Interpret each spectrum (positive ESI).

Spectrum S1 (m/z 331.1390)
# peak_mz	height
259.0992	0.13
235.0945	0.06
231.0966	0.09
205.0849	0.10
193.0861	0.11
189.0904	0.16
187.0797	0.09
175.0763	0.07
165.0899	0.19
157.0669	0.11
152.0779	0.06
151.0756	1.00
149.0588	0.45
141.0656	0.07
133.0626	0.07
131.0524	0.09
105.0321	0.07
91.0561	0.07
The ion is C15H23O8+. Another ion of the same compound would help confirm this. Observed at 113 s.
Peaks:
  149.0588 C9H9O2+
  151.0756 C9H11O2+
  175.0763 C11H11O2+
  189.0904 C12H13O2+
  193.0861 C11H13O3+

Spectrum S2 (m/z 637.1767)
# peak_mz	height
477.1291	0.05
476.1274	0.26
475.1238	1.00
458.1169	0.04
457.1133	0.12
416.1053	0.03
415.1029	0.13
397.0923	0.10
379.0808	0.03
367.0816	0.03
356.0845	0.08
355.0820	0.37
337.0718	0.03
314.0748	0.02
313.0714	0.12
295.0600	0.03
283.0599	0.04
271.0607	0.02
Ion C29H33O16+, likely [M+H]+ of C29H32O16; structure open. Observed at 225 s.
Peaks:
  313.0714 C17H13O6+
  355.0820 C19H15O7+
  397.0923 C21H17O8+
  415.1029 C21H19O9+
  457.1133 C23H21O10+
  475.1238 C23H23O11+

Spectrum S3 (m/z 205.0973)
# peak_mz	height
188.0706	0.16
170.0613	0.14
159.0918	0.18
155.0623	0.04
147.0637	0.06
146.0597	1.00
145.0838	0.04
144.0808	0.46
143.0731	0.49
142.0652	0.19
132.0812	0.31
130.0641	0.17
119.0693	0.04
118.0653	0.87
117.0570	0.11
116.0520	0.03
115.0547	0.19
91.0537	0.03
Neutral formula C11H12N2O2 ([M+H]+); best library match Tryptophan, SMILES NC(Cc1c[nH]c2ccccc12)C(=O)O. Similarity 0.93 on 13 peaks. Observed at 55 s.
Peaks:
  91.0537 C7H7+
  115.0547 C9H7+ (loss of C2H6N2O2)
  117.0570 C8H7N+•
  118.0653 C8H8N+ from *c1c[nH]c2ccccc12
  132.0812 C9H10N+ from *Cc1c[nH]c2ccccc12
  142.0652 C10H8N+ (loss of CH5NO2)
  143.0731 C10H9N+•
  144.0808 C10H10N+ (loss of CH3NO2)
  146.0597 C9H8NO+ (loss of C2H5NO)
  159.0918 C10H11N2+ tryptophan immonium
  188.0706 C11H10NO2+ (loss of NH3)

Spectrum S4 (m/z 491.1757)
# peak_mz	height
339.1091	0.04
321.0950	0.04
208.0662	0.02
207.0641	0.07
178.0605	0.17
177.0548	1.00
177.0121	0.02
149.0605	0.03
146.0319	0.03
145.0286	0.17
Ion C21H31O13+, likely [M+H]+ of C21H30O13; structure open. Class: Fatty Acyls. Observed at 193 s.
Possible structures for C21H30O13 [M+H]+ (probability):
  COc1cc(C=CC(=O)OCC2OC(OCC(O)C(O)C(O)CO)C(O)C(O)C2O)ccc1O (in silico) (20%)
  something else (80%)
Peaks:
  145.0286 C9H5O2+
  177.0548 C10H9O3+

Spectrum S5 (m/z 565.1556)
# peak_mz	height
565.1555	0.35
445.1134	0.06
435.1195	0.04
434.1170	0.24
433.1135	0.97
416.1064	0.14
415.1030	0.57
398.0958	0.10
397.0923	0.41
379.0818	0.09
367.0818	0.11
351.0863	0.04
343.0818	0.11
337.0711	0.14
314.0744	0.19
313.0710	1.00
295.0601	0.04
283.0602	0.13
The ion is C26H29O14+. Class: Flavonoids. Observed at 221 s.
Peaks:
  283.0602 C16H11O5+
  295.0601 C17H11O5+
  313.0710 C17H13O6+
  337.0711 C19H13O6+
  343.0818 C18H15O7+
  367.0818 C20H15O7+
  397.0923 C21H17O8+
  415.1030 C21H19O9+
  433.1135 C21H21O10+
  445.1134 C22H21O10+
  565.1555 C26H29O14+ (precursor)

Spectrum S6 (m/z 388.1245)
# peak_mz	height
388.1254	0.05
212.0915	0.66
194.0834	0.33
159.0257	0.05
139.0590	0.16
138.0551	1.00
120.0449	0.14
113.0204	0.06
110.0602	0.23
Ion C16H22NO10+, likely [M+H]+ of C16H21NO10; structure open. Observed at 69 s.
Peaks:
  110.0602 C6H8NO+
  120.0449 C7H6NO+
  138.0551 C7H8NO2+
  212.0915 C10H14NO4+
  388.1254 C16H22NO10+ (precursor)

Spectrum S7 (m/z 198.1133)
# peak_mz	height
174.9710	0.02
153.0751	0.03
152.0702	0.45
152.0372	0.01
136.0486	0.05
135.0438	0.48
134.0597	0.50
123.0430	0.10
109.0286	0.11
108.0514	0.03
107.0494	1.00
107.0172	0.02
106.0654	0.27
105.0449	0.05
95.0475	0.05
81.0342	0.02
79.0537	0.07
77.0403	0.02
Ion C10H16NO3+, likely [M+H]+ of C10H15NO3; structure open. Observed at 34 s.
Possible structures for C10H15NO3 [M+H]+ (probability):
  4-(2-amino-1-ethoxyethyl)benzene-1,2-diol, CCOC(CN)c1ccc(O)c(O)c1 (33%)
  something else (67%)
Peaks:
  79.0537 C6H7+
  106.0654 C7H8N+ (loss of C3H8O3)
  107.0494 C7H7O+ (loss of C3H9NO2)
  109.0286 C6H5O2+ (loss of C4H11NO)
  134.0597 C8H8NO+ (loss of C2H8O2)
  135.0438 C8H7O2+ (loss of C2H9NO)
  152.0702 C8H10NO2+ (loss of C2H6O)

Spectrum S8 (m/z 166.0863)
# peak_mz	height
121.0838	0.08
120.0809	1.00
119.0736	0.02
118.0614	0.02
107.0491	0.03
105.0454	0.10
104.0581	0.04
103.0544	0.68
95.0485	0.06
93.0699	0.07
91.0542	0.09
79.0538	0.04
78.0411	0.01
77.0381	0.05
C9H11NO2, seen as [M+H]+. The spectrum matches Phenylalanine, NC(Cc1ccccc1)C(=O)O (MSI level 2). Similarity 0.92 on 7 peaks. Observed at 30 s.
Peaks:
  79.0538 C6H7+ from *c1ccccc1
  91.0542 C7H7+ benzyl/tropylium
  93.0699 C7H9+ from *Cc1ccccc1
  95.0485 C6H7O+ (loss of C3H5NO)
  103.0544 C8H7+ (loss of CH5NO2)
  120.0809 C8H10N+ phenylalanine immonium

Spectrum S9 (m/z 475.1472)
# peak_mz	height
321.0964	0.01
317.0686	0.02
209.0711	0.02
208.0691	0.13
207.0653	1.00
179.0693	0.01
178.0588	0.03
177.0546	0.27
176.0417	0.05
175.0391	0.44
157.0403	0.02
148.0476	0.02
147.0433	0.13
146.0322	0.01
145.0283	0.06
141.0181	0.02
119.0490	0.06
The ion is C20H27O13+. Observed at 212 s.
Peaks:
  119.0490 C8H7O+
  145.0283 C9H5O2+
  147.0433 C9H7O2+
  175.0391 C10H7O3+
  177.0546 C10H9O3+
  207.0653 C11H11O4+

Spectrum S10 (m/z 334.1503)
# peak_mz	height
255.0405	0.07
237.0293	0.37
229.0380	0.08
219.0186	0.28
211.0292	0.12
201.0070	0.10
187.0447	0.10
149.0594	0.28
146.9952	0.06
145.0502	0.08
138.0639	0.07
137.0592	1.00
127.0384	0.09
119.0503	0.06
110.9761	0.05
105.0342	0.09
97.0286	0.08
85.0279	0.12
Ion C14H24NO8+, likely [M+NH4]+ of C14H20O8; structure open. Observed at 45 s.
Peaks:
  85.0279 C4H5O2+
  97.0286 C5H5O2+
  105.0342 C7H5O+
  127.0384 C6H7O3+
  137.0592 C8H9O2+
  145.0502 C6H9O4+
  149.0594 C9H9O2+
  187.0447 C4H11O8+

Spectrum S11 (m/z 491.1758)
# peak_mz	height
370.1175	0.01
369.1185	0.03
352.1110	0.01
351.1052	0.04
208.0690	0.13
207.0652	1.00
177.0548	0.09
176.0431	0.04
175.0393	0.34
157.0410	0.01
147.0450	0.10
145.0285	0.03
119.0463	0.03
Ion C21H31O13+, likely [M+H]+ of C21H30O13; structure open. Observed at 203 s.
Possible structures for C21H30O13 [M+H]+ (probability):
  COc1cc(C=CC(=O)OCC2OC(OCC(O)C(O)CO)C(O)C(O)C2O)cc(OC)c1O (in silico) (20%)
  something else (80%)
Peaks:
  147.0450 C9H7O2+
  175.0393 C10H7O3+
  177.0548 C10H9O3+
  207.0652 C11H11O4+

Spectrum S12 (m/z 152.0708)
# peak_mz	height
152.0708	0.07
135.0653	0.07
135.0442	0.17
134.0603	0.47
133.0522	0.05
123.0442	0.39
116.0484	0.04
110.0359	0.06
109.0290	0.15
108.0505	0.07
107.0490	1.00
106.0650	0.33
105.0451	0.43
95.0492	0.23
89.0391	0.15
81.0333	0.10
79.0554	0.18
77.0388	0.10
The ion is C8H10NO2+. Observed at 33 s.
Peaks:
  77.0388 C6H5+ (loss of C2H5NO2)
  81.0333 C5H5O+ (loss of C3H5NO)
  89.0391 C7H5+ (loss of CH5NO2)
  95.0492 C6H7O+ (loss of C2H3NO)
  106.0650 C7H8N+ (loss of CH2O2)
  107.0490 C7H7O+ (loss of CH3NO)
  109.0290 C6H5O2+ (loss of C2H5N)
  123.0442 C7H7O2+ (loss of CH3N)
  134.0603 C8H8NO+ (loss of H2O)
  135.0442 C8H7O2+ (loss of NH3)
  152.0708 C8H10NO2+ (precursor)

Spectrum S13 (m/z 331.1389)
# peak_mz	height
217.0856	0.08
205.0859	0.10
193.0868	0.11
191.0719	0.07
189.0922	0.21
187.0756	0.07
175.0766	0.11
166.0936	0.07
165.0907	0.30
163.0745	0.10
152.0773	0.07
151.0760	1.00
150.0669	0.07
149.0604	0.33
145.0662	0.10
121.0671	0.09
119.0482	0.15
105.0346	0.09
The ion is C15H23O8+. Another ion of the same compound would help confirm this. Observed at 112 s.
Peaks:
  119.0482 C8H7O+
  149.0604 C9H9O2+
  151.0760 C9H11O2+
  163.0745 C10H11O2+
  165.0907 C10H13O2+
  187.0756 C12H11O2+
  193.0868 C11H13O3+
  205.0859 C12H13O3+
  217.0856 C13H13O3+

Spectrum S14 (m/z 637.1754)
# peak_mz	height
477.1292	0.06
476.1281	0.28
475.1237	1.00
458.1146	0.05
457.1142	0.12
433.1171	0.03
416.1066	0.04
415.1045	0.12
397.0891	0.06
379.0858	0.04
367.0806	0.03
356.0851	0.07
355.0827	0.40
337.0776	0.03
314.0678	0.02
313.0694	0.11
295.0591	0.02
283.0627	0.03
Ion C29H33O16+, likely [M+H]+ of C29H32O16; structure open. Observed at 221 s.
Peaks:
  313.0694 C17H13O6+
  355.0827 C19H15O7+
  457.1142 C23H21O10+
  475.1237 C23H23O11+

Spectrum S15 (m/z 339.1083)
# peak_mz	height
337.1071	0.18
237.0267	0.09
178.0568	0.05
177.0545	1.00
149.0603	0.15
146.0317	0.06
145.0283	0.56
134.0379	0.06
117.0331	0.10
The ion is C16H19O8+. Observed at 197 s.
Peaks:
  117.0331 C8H5O+
  145.0283 C9H5O2+
  149.0603 C9H9O2+
  177.0545 C10H9O3+

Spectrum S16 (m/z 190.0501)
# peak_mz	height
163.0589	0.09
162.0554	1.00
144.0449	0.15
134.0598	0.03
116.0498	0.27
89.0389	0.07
Putatively Kynurenic acid (C10H7NO3, [M+H]+): O=C(O)c1cc(=O)c2ccccc2[nH]1. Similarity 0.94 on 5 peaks. Observed at 81 s.
Peaks:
  89.0389 C7H5+
  116.0498 C8H6N+ (loss of C2H2O3)
  134.0598 C8H8NO+ (loss of C2O2)
  144.0449 C9H6NO+ (loss of CH2O2)
  162.0554 C9H8NO2+ (loss of CO)

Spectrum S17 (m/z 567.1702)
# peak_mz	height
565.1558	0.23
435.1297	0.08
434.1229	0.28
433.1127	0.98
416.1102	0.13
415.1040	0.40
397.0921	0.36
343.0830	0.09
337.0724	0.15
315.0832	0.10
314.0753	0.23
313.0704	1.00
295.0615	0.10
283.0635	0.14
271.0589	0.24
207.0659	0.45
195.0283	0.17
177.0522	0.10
The ion is C26H31O14+. Observed at 218 s.
Peaks:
  195.0283 C9H7O5+
  207.0659 C11H11O4+
  313.0704 C17H13O6+
  415.1040 C21H19O9+
  433.1127 C21H21O10+
  435.1297 C21H23O10+

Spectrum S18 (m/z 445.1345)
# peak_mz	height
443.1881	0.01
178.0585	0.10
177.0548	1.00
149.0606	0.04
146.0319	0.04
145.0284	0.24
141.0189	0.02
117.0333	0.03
Ion C19H25O12+, likely [M+H]+ of C19H24O12; structure open. Observed at 207 s.
Peaks:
  145.0284 C9H5O2+
  177.0548 C10H9O3+

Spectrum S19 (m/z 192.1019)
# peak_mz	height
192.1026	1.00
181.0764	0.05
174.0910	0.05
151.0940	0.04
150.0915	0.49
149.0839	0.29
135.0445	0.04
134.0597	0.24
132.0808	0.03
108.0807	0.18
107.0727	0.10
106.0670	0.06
The ion is C11H14NO2+. Class: Pyridines and derivatives. Observed at 163 s.
Peaks:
  107.0727 C7H9N+•
  108.0807 C7H10N+ (loss of C4H4O2)
  132.0808 C9H10N+ (loss of C2H4O2)
  134.0597 C8H8NO+ (loss of C3H6O)
  135.0445 C8H7O2+ (loss of C3H7N)
  149.0839 C9H11NO+•
  150.0915 C9H12NO+ (loss of C2H2O)
  174.0910 C11H12NO+ (loss of H2O)
  192.1026 C11H14NO2+ (precursor)

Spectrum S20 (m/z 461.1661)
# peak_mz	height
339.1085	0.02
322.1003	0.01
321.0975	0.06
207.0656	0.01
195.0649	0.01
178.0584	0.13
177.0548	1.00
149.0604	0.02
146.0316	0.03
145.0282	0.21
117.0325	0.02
Ion C20H29O12+, likely [M+H]+ of C20H28O12; structure open. Observed at 196 s.
Possible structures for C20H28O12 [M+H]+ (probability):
  COc1cc(C=CC(=O)OCC2OC(OCC(O)C(O)CO)C(O)C(O)C2O)ccc1O (in silico) (23%)
  something else (77%)
Peaks:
  145.0282 C9H5O2+
  177.0548 C10H9O3+

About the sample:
Source given for the study: food metagenome
Acquired on: maXis
Material: food
Extract: ethanol-water
Method: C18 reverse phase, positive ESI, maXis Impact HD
Dataset: GFOP - Food - Plate1-26;28
Accession: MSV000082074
